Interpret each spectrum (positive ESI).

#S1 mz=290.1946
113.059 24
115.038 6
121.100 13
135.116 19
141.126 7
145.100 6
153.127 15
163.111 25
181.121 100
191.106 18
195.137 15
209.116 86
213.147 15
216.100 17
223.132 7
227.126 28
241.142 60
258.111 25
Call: Ion C14H28NO5+, likely [M+NH4]+ of C14H24O5; structure open. It comes off at 8.2 min.
Fragment ions: 113.059: C6H9O2+ | 115.038: C5H7O3+ | 121.100: C9H13+ | 135.116: C10H15+ | 141.126: C9H17O+ | 145.100: C11H13+ | 153.127: C10H17O+ | 163.111: C11H15O+ | 181.121: C11H17O2+ | 191.106: C12H15O2+ (loss of C2H13NO3) | 195.137: C12H19O2+ (loss of C2H9NO3) | 209.116: C12H17O3+ (loss of C2H11NO2) | 213.147: C12H21O3+ (loss of C2H7NO2) | 223.132: C13H19O3+ (loss of CH9NO2) | 227.126: C12H19O4+ (loss of C2H9NO) | 241.142: C13H21O4+ (loss of CH7NO)

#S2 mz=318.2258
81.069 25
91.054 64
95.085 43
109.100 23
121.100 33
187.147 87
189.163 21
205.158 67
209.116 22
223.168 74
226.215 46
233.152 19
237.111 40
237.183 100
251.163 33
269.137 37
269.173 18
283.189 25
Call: Composition C16H32NO5+; not identified further. It comes off at 8.2 min.
Fragment ions: 81.069: C6H9+ | 91.054: C7H7+ | 95.085: C7H11+ | 109.100: C8H13+ | 121.100: C9H13+ | 187.147: C14H19+ | 189.163: C14H21+ | 205.158: C14H21O+ | 223.168: C14H23O2+ (loss of C2H9NO3) | 226.215: C14H28NO+ (loss of C2H4O4) | 233.152: C15H21O2+ (loss of CH11NO3) | 237.183: C15H25O2+ (loss of CH7NO3) | 251.163: C15H23O3+ (loss of CH9NO2) | 269.173: C15H25O4+ (loss of CH7NO) | 283.189: C16H27O4+ (loss of H2O + NH3)

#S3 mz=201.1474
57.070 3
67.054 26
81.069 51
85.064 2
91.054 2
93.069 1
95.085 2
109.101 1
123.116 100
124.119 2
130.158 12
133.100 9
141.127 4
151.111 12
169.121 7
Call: Ion C11H21O3+, likely [M+H]+ of C11H20O3; structure open. It comes off at 8.2 min.
Fragment ions: 67.054: C5H7+ | 81.069: C6H9+ | 123.116: C9H15+ (loss of C2H6O3) | 133.100: C10H13+ (loss of CH8O3) | 151.111: C10H15O+ (loss of CH6O2) | 169.121: C10H17O2+ (loss of CH4O)

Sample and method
Listed for the study as a whole: environmental samples, Synechococcus
MS platform: Q Exactive Plus
Preparation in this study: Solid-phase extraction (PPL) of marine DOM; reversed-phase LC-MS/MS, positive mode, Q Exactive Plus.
This injection: method: positive mode MS2, Q Exactive Plus; material: marine dissolved organic matter mixed with algal extract
Title: DOM Inter-Laboratory-LCMS-2021-Lab030
Repository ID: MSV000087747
